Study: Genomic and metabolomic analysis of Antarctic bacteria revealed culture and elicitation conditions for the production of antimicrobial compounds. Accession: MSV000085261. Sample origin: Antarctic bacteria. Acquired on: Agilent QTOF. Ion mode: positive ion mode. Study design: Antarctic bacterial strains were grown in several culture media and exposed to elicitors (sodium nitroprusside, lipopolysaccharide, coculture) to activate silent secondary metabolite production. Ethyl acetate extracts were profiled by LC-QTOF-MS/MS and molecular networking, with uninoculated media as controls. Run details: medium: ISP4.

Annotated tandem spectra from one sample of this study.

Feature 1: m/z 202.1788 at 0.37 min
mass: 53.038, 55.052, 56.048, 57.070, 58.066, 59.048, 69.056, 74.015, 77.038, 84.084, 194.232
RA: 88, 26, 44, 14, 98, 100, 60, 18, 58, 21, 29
ion: C4H5+, -, C3H6N+, C4H9+, C3H8N+, C3H7O+, -, -, C6H5+, -, -
C11H24NO2+; most likely C11H23NO2 as [M+H]+. No structure assigned. Estimated probability 0.92.
Candidates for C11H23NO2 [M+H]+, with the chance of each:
4-Hydroxy-1-(2-hydroxyethyl)-2,2,6,6-tetramethylpiperidine, CC1(C)CC(O)CC(C)(C)N1CCO: 24%
none of these: 76%

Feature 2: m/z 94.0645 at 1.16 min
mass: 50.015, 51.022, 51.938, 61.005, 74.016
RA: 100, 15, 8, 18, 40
ion: -, C4H3+, -, -, -
Composition C6H8N+; not identified further. Estimated probability 1.00.

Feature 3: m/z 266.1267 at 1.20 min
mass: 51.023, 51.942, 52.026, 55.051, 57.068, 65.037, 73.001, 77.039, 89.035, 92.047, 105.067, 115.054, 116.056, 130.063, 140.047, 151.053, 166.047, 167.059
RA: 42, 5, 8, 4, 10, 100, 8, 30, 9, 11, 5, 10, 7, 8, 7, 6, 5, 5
ion: C4H3+, -, -, -, C4H9+, C5H5+, -, C6H5+, -, -, -, C9H7+, -, C9H8N+, -, C12H7+, -, C11H7N2+
Composition C16H16N3O+; not identified further. Estimated probability 0.99.

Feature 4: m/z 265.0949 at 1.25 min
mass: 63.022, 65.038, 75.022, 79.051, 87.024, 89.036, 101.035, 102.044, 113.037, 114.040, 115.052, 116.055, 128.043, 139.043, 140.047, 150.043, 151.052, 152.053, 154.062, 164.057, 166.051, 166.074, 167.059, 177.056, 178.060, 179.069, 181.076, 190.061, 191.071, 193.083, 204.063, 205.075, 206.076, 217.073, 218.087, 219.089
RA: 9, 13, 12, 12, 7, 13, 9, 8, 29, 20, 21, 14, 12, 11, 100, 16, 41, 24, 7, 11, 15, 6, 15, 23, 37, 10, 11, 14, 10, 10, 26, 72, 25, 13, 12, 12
ion: C5H3+, C5H5+, -, -, -, C2H5N2O2+, C3H5N2O2+, -, C9H5+, -, -, -, -, -, C10H6N+, -, C12H7+, -, -, -, -, -, C11H7N2+, -, -, -, C12H9N2+, -, -, -, -, C14H9N2+, -, C15H9N2+, -, C15H11N2+
C16H13N2O2+; most likely C16H12N2O2 as [M+H]+. No structure assigned. Estimated probability 0.95.
Candidates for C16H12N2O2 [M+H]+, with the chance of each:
Perlolyrine, OCc1ccc(-c2nccc3c2[nH]c2ccccc23)o1: 21%
2-(1H-indolizino[8,7-b]indol-2-yl)acetic acid, O=C(O)CC1=Cn2ccc3c4ccccc4nc-3c2C1: 7%
[2-(9H-pyrido[3,4-b]indol-1-yl)furan-3-yl]methanol, OCc1ccoc1-c1nccc2c1[nH]c1ccccc12: 3%
none of these: 69%

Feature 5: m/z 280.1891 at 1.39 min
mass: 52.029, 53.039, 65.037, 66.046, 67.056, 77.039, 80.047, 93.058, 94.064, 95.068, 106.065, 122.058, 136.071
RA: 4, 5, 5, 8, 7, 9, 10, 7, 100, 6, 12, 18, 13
ion: -, C4H5+, C5H5+, -, C5H7+, C6H5+, -, -, C6H8N+, -, C7H8N+, C7H8NO+, -
C16H26NO3+; most likely C16H25NO3 as [M+H]+. No structure assigned. Class: Pyridines and derivatives. Estimated probability 0.91.

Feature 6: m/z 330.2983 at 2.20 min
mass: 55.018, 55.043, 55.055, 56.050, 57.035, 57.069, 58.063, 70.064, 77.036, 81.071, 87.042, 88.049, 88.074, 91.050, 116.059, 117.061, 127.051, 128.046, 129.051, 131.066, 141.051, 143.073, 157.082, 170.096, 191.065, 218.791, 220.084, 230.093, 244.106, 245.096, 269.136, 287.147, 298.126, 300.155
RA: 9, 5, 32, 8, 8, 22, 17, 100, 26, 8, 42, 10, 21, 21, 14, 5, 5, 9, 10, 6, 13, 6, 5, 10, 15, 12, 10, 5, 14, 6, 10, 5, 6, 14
ion: C3H3O+, -, C4H7+, C3H6N+, -, C4H9+, -, C4H8N+, -, C6H9+, C4H7O2+, -, C4H10NO+, -, -, -, -, -, -, -, -, -, -, -, -, -, -, -, -, -, -, -, -, -
Composition C19H40NO3+; not identified further. Estimated probability 0.94.

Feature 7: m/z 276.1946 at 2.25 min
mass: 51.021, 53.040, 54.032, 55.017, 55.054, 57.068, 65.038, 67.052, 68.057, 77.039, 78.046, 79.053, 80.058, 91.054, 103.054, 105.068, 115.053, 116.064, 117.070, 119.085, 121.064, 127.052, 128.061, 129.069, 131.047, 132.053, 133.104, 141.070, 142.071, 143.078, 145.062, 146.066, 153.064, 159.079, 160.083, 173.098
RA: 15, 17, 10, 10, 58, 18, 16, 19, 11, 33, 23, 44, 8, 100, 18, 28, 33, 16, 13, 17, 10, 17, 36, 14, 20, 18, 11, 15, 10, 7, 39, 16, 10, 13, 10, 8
ion: C4H3+, C4H5+, C3H4N+, C3H3O+, C4H7+, -, C5H5+, -, -, C6H5+, -, C6H7+, -, C7H7+, C8H7+, C8H9+, C9H7+, -, C9H9+, C9H11+, C8H9O+, -, -, C10H9+, -, -, -, C11H9+, -, -, -, -, -, C11H11O+, -, -
Composition C17H26NO2+; not identified further. Estimated probability 0.99.
